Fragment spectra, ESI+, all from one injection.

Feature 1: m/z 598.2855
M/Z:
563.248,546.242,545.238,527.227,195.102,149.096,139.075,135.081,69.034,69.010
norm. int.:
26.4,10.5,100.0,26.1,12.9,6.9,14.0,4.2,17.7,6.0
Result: Ion C29H44NO12+, likely [M+NH4]+ of C29H40O12; structure open. (p = 0.99). CE 27.5.
Peaks: 563.248 = C29H39O11+ (H2O + NH3 lost) | 545.238 = C29H37O10+ (2 H2O + NH3 lost) | 527.227 = C29H35O9+ (H9NO3 lost) | 195.102 = C11H15O3+ | 149.096 = C10H13O+ | 139.075 = C8H11O2+ | 135.081 = C9H11O+ | 69.034 = C4H5O+

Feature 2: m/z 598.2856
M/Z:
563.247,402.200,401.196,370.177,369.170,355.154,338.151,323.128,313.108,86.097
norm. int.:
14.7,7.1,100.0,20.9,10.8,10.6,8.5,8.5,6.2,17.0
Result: Ion C29H44NO12+, likely [M+NH4]+ of C29H40O12; structure open. (p = 0.98). CE 27.5.
Ranked candidates for C29H40O12 [M+NH4]+: COc1cc2c(c(OC)c1OC)-c1c(cc(OC3OC(CO)C(O)C(O)C3O)c(OC)c1OC)CC(C)(O)C(C)C2, p=0.10 | something else, p=0.90
Peaks: 401.196 = C23H29O6+ | 370.177 = C22H26O5+• | 323.128 = C20H19O4+ | 313.108 = C18H17O5+

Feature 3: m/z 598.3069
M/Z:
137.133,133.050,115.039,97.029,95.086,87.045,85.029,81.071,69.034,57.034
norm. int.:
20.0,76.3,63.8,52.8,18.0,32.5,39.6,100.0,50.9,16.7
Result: Ion C26H48NO14+, likely [M+NH4]+ of C26H44O14; structure open. Likely class: Prenol lipids. (p = 0.98). CE 27.5.
Peaks: 137.133 = C10H17+ | 133.050 = C5H9O4+ | 115.039 = C5H7O3+ | 97.029 = C5H5O2+ | 95.086 = C7H11+ | 87.045 = C4H7O2+ | 85.029 = C4H5O2+ | 81.071 = C6H9+ | 69.034 = C4H5O+ | 57.034 = C3H5O+

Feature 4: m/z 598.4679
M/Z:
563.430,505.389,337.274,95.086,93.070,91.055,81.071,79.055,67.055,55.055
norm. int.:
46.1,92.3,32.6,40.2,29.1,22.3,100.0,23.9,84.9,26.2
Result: Ion C34H64NO7+, likely [M+NH4]+ of C34H60O7; structure open. (p = 0.97). CE 27.5.
Peaks: 563.430 = C34H59O6+ (H2O + NH3 lost) | 505.389 = C31H53O5+ (C3H11NO2 lost) | 337.274 = C21H37O3+ | 95.086 = C7H11+ | 93.070 = C7H9+ | 91.055 = C7H7+ | 81.071 = C6H9+ | 79.055 = C6H7+ | 67.055 = C5H7+ | 55.055 = C4H7+

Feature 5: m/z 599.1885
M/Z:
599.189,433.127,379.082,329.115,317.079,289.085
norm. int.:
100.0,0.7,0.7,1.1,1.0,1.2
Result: The ion is C32H32NaO10+. (p = 0.91). CE 27.5.
Peaks: 599.189 = precursor | 433.127 = C23H22NaO7+ | 379.082 = C21H15O7+ | 329.115 = C20H18NaO3+ | 317.079 = C18H14NaO4+ | 289.085 = C17H14NaO3+

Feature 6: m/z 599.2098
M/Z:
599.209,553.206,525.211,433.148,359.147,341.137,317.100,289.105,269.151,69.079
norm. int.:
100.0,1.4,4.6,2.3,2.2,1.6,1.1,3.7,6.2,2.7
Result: Ion C29H36NaO12+, likely [M+Na]+ of C29H36O12; structure open. (p = 0.96). CE 27.5.
Peaks: 599.209 = precursor | 553.206 = C28H34NaO10+ (CH2O2 lost) | 525.211 = C27H34NaO9+ (C2H2O3 lost) | 433.148 = C20H26NaO9+ | 359.147 = C18H24NaO6+ | 341.137 = C18H22NaO5+ | 317.100 = C15H18NaO6+ | 289.105 = C14H18NaO5+ | 269.151 = C16H22NaO2+

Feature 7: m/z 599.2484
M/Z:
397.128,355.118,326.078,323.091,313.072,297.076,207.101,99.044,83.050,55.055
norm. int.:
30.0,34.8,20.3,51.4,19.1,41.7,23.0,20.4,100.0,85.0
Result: The ion is C32H39O11+. (p = 0.99). CE 27.5.
Peaks: 397.128 = C22H21O7+ | 355.118 = C20H19O6+ | 326.078 = C18H14O6+• | 323.091 = C19H15O5+ | 313.072 = C17H13O6+ | 297.076 = C17H13O5+ | 207.101 = C12H15O3+ | 99.044 = C5H7O2+ | 83.050 = C5H7O+ | 55.055 = C4H7+

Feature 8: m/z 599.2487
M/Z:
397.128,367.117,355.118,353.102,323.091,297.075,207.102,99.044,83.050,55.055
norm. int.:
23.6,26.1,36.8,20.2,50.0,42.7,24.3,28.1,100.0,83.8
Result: The ion is C32H39O11+. (p = 0.99). CE 27.5.
Peaks: 397.128 = C22H21O7+ | 367.117 = C21H19O6+ | 355.118 = C20H19O6+ | 353.102 = C20H17O6+ | 323.091 = C19H15O5+ | 297.075 = C17H13O5+ | 207.102 = C12H15O3+ | 99.044 = C5H7O2+ | 83.050 = C5H7O+ | 55.055 = C4H7+

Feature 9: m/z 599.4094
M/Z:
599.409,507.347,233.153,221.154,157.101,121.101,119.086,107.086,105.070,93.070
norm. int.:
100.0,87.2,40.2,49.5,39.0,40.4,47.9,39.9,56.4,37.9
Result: The ion is C40H55O4+. Likely class: Prenol lipids. (p = 0.96). CE 27.5.
Peaks: 599.409 = precursor | 507.347 = C33H47O4+ (C7H8 lost) | 233.153 = C15H21O2+ | 221.154 = C14H21O2+ | 157.101 = C12H13+ | 121.101 = C9H13+ | 119.086 = C9H11+ | 107.086 = C8H11+ | 105.070 = C8H9+ | 93.070 = C7H9+

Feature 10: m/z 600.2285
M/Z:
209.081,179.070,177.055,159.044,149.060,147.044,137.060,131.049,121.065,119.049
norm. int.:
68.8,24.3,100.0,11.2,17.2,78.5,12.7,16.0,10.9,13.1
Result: Ion C27H38NO14+, likely [M+NH4]+ of C27H34O14; structure open. (p = 0.99). CE 27.5.
Peaks: 209.081 = C11H13O4+ | 179.070 = C10H11O3+ | 177.055 = C10H9O3+ | 159.044 = C10H7O2+ | 149.060 = C9H9O2+ | 147.044 = C9H7O2+ | 137.060 = C8H9O2+ | 131.049 = C9H7O+ | 121.065 = C8H9O+ | 119.049 = C8H7O+

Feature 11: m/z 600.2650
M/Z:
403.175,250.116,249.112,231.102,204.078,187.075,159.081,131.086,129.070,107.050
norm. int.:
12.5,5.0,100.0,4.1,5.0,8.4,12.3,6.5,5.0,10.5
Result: Ion C28H42NO13+, likely [M+NH4]+ of C28H38O13; structure open. Likely class: Lignan glycosides. (p = 0.98). CE 27.5.
Ranked candidates for C28H38O13 [M+NH4]+: Lyoniresinol 9'-glucoside, COc1cc(C2c3c(cc(OC)c(O)c3OC)CC(CO)C2COC2OC(CO)C(O)C(O)C2O)cc(OC)c1O, p=0.26 | Lyoniresinol 9-glucoside, COc1cc(C2c3c(cc(OC)c(O)c3OC)CC(COC3OC(CO)C(O)C(O)C3O)C2CO)cc(OC)c1O, p=0.07 | something else, p=0.67
Peaks: 403.175 = C22H27O7+ | 249.112 = C14H17O4+ | 231.102 = C14H15O3+ | 187.075 = C12H11O2+ | 159.081 = C11H11O+ | 131.086 = C10H11+ | 129.070 = C10H9+ | 107.050 = C7H7O+

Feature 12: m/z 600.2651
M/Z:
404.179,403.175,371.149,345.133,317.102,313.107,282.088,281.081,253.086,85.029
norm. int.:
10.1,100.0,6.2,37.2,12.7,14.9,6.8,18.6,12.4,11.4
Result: Ion C28H42NO13+, likely [M+NH4]+ of C28H38O13; structure open. (p = 0.99). CE 27.5.
Peaks: 403.175 = C22H27O7+ | 345.133 = C19H21O6+ | 317.102 = C17H17O6+ | 313.107 = C18H17O5+ | 281.081 = C17H13O4+ | 253.086 = C16H13O3+ | 85.029 = C4H5O2+

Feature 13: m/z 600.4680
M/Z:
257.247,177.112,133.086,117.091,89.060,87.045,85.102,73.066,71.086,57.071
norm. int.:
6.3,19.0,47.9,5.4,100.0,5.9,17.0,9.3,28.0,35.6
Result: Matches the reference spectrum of Polidocanol. Formula C30H62O10, ion [M+NH4]+, structure CCCCCCCCCCCCOCCOCCOCCOCCOCCOCCOCCOCCOCCO. Chain isomers are possible. Class: Organic oxygen compounds > Organooxygen compounds. CE 27.5.
Peaks: 177.112 = C8H17O4+ | 133.086 = C6H13O3+ | 117.091 = C6H13O2+ | 89.060 = C4H9O2+ | 87.045 = C4H7O2+ | 85.102 = C6H13+ | 73.066 = C4H9O+ | 71.086 = C5H11+ | 57.071 = C4H9+

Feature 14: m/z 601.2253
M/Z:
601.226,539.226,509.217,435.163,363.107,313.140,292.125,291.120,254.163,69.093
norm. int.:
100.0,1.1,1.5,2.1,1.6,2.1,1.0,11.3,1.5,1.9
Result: Ion C29H38NaO12+, likely [M+Na]+ of C29H38O12; structure open. (p = 0.95). CE 27.5.
Peaks: 601.226 = precursor | 539.226 = C28H36NaO9+ (CH2O3 lost) | 435.163 = C20H28NaO9+ | 363.107 = C18H19O8+ | 291.120 = C14H20NaO5+

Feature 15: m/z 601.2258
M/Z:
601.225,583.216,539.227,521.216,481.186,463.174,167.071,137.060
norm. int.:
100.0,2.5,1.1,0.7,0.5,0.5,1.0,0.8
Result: The ion is C29H38NaO12+. (p = 0.96). CE 27.5.
Peaks: 601.225 = precursor | 583.216 = C29H36NaO11+ (H2O lost) | 539.227 = C28H36NaO9+ (CH2O3 lost) | 521.216 = C28H34NaO8+ (CH4O4 lost) | 463.174 = C25H28NaO7+ | 167.071 = C9H11O3+ | 137.060 = C8H9O2+

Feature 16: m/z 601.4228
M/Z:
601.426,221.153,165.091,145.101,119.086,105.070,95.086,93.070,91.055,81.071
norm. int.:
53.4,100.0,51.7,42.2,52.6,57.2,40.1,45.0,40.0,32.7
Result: The ion is C40H57O4+. (p = 0.98). CE 27.5.
Peaks: 601.426 = precursor | 221.153 = C14H21O2+ | 165.091 = C10H13O2+ | 145.101 = C11H13+ | 119.086 = C9H11+ | 105.070 = C8H9+ | 95.086 = C7H11+ | 93.070 = C7H9+ | 91.055 = C7H7+ | 81.071 = C6H9+

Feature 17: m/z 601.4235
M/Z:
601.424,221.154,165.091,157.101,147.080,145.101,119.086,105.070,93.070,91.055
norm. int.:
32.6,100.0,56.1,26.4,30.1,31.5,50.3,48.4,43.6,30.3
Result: The ion is C40H57O4+. Likely class: Prenol lipids. (p = 0.98). CE 27.5.
Peaks: 601.424 = precursor | 221.154 = C14H21O2+ | 165.091 = C10H13O2+ | 157.101 = C12H13+ | 147.080 = C10H11O+ | 145.101 = C11H13+ | 119.086 = C9H11+ | 105.070 = C8H9+ | 93.070 = C7H9+ | 91.055 = C7H7+

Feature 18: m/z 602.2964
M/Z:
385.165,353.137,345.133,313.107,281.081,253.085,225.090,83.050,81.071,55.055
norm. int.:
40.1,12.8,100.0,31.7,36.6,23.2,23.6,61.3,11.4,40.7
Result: Ion C32H44NO10+, likely [M+NH4]+ of C32H40O10; structure open. (p = 0.99). CE 27.5.
Peaks: 385.165 = C22H25O6+ | 345.133 = C19H21O6+ | 313.107 = C18H17O5+ | 281.081 = C17H13O4+ | 253.085 = C16H13O3+ | 225.090 = C15H13O2+ | 83.050 = C5H7O+ | 81.071 = C6H9+ | 55.055 = C4H7+

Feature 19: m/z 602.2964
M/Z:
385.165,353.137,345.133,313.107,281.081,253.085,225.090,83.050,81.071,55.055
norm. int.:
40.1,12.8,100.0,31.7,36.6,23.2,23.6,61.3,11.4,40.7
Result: Ion C32H44NO10+, likely [M+NH4]+ of C32H40O10; structure open. (p = 0.99). CE 27.5.
Peaks: 385.165 = C22H25O6+ | 345.133 = C19H21O6+ | 313.107 = C18H17O5+ | 281.081 = C17H13O4+ | 253.085 = C16H13O3+ | 225.090 = C15H13O2+ | 83.050 = C5H7O+ | 81.071 = C6H9+ | 55.055 = C4H7+

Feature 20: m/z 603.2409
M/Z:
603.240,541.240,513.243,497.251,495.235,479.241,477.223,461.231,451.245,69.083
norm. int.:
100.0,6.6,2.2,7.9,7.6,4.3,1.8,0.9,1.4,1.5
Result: Ion C29H40NaO12+, likely [M+Na]+ of C29H40O12; structure open. (p = 0.93). CE 27.5.
Peaks: 603.240 = precursor | 541.240 = C28H38NaO9+ (CH2O3 lost) | 497.251 = C27H38NaO7+ | 495.235 = C27H36NaO7+ | 479.241 = C27H36NaO6+ | 461.231 = C27H34NaO5+ | 451.245 = C26H36NaO5+

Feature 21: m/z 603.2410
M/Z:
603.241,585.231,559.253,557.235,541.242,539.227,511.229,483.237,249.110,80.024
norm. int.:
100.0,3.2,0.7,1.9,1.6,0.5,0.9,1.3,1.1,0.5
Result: Ion C29H40NaO12+, likely [M+Na]+ of C29H40O12; structure open. (p = 0.96). CE 27.5.
Peaks: 603.241 = precursor | 585.231 = C29H38NaO11+ (H2O lost) | 559.253 = C28H40NaO10+ (CO2 lost) | 557.235 = C28H38NaO10+ (CH2O2 lost) | 541.242 = C28H38NaO9+ (CH2O3 lost) | 539.227 = C28H36NaO9+ (CH2O2 + H2O lost) | 483.237 = C26H36NaO7+ | 249.110 = C12H18NaO4+

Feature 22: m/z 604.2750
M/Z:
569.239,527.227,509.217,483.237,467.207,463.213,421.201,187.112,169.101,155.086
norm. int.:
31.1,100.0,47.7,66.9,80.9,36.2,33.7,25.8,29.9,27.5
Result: Ion C31H42NO11+, likely [M+NH4]+ of C31H38O11; structure open. (p = 0.97). CE 27.5.
Peaks: 569.239 = C31H37O10+ (H2O + NH3 lost) | 527.227 = C29H35O9+ (C2H7NO2 lost) | 509.217 = C29H33O8+ (C2H9NO3 lost) | 483.237 = C28H35O7+ | 467.207 = C27H31O7+ | 463.213 = C28H31O6+ | 421.201 = C26H29O5+ | 187.112 = C13H15O+ | 169.101 = C13H13+ | 155.086 = C12H11+

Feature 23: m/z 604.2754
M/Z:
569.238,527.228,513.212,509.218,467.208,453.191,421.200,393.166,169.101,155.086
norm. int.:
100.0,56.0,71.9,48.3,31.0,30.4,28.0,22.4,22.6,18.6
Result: Ion C31H42NO11+, likely [M+NH4]+ of C31H38O11; structure open. (p = 0.97). CE 27.5.
Peaks: 569.238 = C31H37O10+ (H2O + NH3 lost) | 527.228 = C29H35O9+ (C2H7NO2 lost) | 513.212 = C28H33O9+ (C3H9NO2 lost) | 509.218 = C29H33O8+ (C2H9NO3 lost) | 467.208 = C27H31O7+ | 453.191 = C26H29O7+ | 169.101 = C13H13+ | 155.086 = C12H11+

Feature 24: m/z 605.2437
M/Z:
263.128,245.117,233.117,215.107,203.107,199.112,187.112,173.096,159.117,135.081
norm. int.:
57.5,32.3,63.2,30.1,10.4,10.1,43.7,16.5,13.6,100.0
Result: The ion is C27H41O15+. Likely class: Prenol lipids. (p = 1.00). CE 27.5.
Peaks: 263.128 = C15H19O4+ | 245.117 = C15H17O3+ | 233.117 = C14H17O3+ | 215.107 = C14H15O2+ | 203.107 = C13H15O2+ | 199.112 = C14H15O+ | 187.112 = C13H15O+ | 173.096 = C12H13O+ | 159.117 = C12H15+ | 135.081 = C9H11O+

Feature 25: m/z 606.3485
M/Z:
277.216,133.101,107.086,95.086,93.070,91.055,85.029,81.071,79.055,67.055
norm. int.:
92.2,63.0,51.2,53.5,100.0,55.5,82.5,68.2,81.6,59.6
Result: Ion C29H52NO12+, likely [M+NH4]+ of C29H48O12; structure open. (p = 0.99). CE 27.5.
Peaks: 277.216 = C18H29O2+ | 133.101 = C10H13+ | 107.086 = C8H11+ | 95.086 = C7H11+ | 93.070 = C7H9+ | 91.055 = C7H7+ | 85.029 = C4H5O2+ | 81.071 = C6H9+ | 79.055 = C6H7+ | 67.055 = C5H7+

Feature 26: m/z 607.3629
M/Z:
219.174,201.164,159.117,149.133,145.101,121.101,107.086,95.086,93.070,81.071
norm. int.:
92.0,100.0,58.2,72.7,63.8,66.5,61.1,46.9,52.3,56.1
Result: Ion formula probably C37H51O7+. (p = 0.73). CE 27.5.
Peaks: 219.174 = C15H23O+ | 201.164 = C15H21+ | 159.117 = C12H15+ | 149.133 = C11H17+ | 145.101 = C11H13+ | 121.101 = C9H13+ | 107.086 = C8H11+ | 95.086 = C7H11+ | 93.070 = C7H9+ | 81.071 = C6H9+

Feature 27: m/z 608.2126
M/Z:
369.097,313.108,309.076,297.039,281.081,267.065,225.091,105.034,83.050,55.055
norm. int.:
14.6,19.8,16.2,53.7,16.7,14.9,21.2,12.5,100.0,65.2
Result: Ion C32H34NO11+, likely [M+NH4]+ of C32H30O11; structure open. (p = 0.98). CE 27.5.
Peaks: 369.097 = C20H17O7+ | 313.108 = C18H17O5+ | 309.076 = C18H13O5+ | 297.039 = C16H9O6+ | 281.081 = C17H13O4+ | 267.065 = C16H11O4+ | 225.091 = C15H13O2+ | 105.034 = C7H5O+ | 83.050 = C5H7O+ | 55.055 = C4H7+

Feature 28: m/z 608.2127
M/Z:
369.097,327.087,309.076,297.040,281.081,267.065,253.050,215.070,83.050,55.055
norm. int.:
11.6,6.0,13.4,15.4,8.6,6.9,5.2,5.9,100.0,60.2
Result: Ion C32H34NO11+, likely [M+NH4]+ of C32H30O11; structure open. (p = 0.98). CE 27.5.
Peaks: 369.097 = C20H17O7+ | 327.087 = C18H15O6+ | 309.076 = C18H13O5+ | 297.040 = C16H9O6+ | 281.081 = C17H13O4+ | 267.065 = C16H11O4+ | 253.050 = C15H9O4+ | 215.070 = C13H11O3+ | 83.050 = C5H7O+ | 55.055 = C4H7+

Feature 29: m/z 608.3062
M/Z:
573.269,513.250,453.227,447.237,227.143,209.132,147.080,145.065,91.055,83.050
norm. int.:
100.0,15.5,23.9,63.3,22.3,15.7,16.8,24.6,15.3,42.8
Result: Ion C31H46NO11+, likely [M+NH4]+ of C31H42O11; structure open. (p = 0.93). CE 27.5.
Peaks: 573.269 = C31H41O10+ (H2O + NH3 lost) | 513.250 = C29H37O8+ (C2H9NO3 lost) | 447.237 = C25H35O7+ | 227.143 = C16H19O+ | 209.132 = C16H17+ | 147.080 = C10H11O+ | 145.065 = C10H9O+ | 91.055 = C7H7+ | 83.050 = C5H7O+

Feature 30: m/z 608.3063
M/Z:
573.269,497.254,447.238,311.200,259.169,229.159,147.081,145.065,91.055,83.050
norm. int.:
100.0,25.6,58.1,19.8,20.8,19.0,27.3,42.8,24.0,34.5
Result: Ion C31H46NO11+, likely [M+NH4]+ of C31H42O11; structure open. (p = 0.93). CE 27.5.
Peaks: 573.269 = C31H41O10+ (H2O + NH3 lost) | 497.254 = C29H37O7+ | 447.238 = C25H35O7+ | 311.200 = C21H27O2+ | 259.169 = C17H23O2+ | 229.159 = C16H21O+ | 147.081 = C10H11O+ | 145.065 = C10H9O+ | 91.055 = C7H7+ | 83.050 = C5H7O+

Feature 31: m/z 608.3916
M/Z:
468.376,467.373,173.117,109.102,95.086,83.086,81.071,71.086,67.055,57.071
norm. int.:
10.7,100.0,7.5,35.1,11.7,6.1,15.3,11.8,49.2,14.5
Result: The ion is C30H59NO9P+. Likely class: Glycerophospholipids. (p = 0.99). CE 27.5.
Peaks: 467.373 = C28H51O5+ | 173.117 = C9H17O3+ | 109.102 = C8H13+ | 95.086 = C7H11+ | 83.086 = C6H11+ | 81.071 = C6H9+ | 71.086 = C5H11+ | 67.055 = C5H7+ | 57.071 = C4H9+

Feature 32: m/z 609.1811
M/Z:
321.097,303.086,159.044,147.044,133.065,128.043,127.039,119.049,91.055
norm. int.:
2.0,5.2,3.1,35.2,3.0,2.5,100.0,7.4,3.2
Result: The ion is C28H33O15+. Likely class: Cinnamic acids and derivatives. (p = 1.00). CE 27.5.
Peaks: 303.086 = C16H15O6+ | 147.044 = C9H7O2+ | 127.039 = C6H7O3+ | 119.049 = C8H7O+

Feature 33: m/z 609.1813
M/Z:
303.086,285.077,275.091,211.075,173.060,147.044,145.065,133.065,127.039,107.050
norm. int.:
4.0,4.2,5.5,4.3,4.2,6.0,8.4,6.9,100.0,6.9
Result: The ion is C28H33O15+. Likely class: Cinnamic acids and derivatives. (p = 1.00). CE 27.5.
Peaks: 285.077 = C16H13O5+ | 275.091 = C15H15O5+ | 211.075 = C14H11O2+ | 173.060 = C11H9O2+ | 147.044 = C9H7O2+ | 145.065 = C10H9O+ | 133.065 = C9H9O+ | 127.039 = C6H7O3+ | 107.050 = C7H7O+

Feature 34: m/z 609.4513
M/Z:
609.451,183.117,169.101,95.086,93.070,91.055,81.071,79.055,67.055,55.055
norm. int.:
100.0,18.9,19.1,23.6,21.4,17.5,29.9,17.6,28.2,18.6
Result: The ion is C39H61O5+. (p = 0.95). CE 27.5.
Peaks: 609.451 = precursor | 183.117 = C14H15+ | 169.101 = C13H13+ | 95.086 = C7H11+ | 93.070 = C7H9+ | 91.055 = C7H7+ | 81.071 = C6H9+ | 79.055 = C6H7+ | 67.055 = C5H7+ | 55.055 = C4H7+

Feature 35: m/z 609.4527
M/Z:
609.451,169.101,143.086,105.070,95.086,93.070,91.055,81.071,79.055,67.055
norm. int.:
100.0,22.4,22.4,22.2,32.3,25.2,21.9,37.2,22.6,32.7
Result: The ion is C39H61O5+. (p = 0.95). CE 27.5.
Peaks: 609.451 = precursor | 169.101 = C13H13+ | 143.086 = C11H11+ | 105.070 = C8H9+ | 95.086 = C7H11+ | 93.070 = C7H9+ | 91.055 = C7H7+ | 81.071 = C6H9+ | 79.055 = C6H7+ | 67.055 = C5H7+

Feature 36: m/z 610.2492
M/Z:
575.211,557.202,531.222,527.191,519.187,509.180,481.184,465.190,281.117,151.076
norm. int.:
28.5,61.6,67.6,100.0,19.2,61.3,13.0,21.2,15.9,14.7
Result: The ion is C29H40NO13+. (p = 0.91). CE 27.5.
Peaks: 557.202 = C29H33O11+ (2 H2O + NH3 lost) | 531.222 = C28H35O10+ (CH5NO3 lost) | 527.191 = C28H31O10+ (CH9NO3 lost) | 519.187 = C26H31O11+ (C3H9NO2 lost) | 509.180 = C28H29O9+ | 281.117 = C18H17O3+ | 151.076 = C9H11O2+

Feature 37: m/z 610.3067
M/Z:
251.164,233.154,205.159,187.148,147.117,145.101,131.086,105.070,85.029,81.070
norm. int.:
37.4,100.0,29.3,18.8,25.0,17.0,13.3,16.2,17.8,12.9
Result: Ion C27H48NO14+, likely [M+NH4]+ of C27H44O14; structure open. (p = 1.00). CE 27.5.
Peaks: 251.164 = C15H23O3+ | 233.154 = C15H21O2+ | 205.159 = C14H21O+ | 187.148 = C14H19+ | 147.117 = C11H15+ | 145.101 = C11H13+ | 131.086 = C10H11+ | 105.070 = C8H9+ | 85.029 = C4H5O2+ | 81.070 = C6H9+

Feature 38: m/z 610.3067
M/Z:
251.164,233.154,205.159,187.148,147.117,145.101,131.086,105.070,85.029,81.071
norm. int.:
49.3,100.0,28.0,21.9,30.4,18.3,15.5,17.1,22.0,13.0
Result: Ion C27H48NO14+, likely [M+NH4]+ of C27H44O14; structure open. (p = 1.00). CE 27.5.
Peaks: 251.164 = C15H23O3+ | 233.154 = C15H21O2+ | 205.159 = C14H21O+ | 187.148 = C14H19+ | 147.117 = C11H15+ | 145.101 = C11H13+ | 131.086 = C10H11+ | 105.070 = C8H9+ | 85.029 = C4H5O2+ | 81.071 = C6H9+

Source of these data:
Species named by the depositors: Schisandra chinensis
Instrument: Q Exactive
Project: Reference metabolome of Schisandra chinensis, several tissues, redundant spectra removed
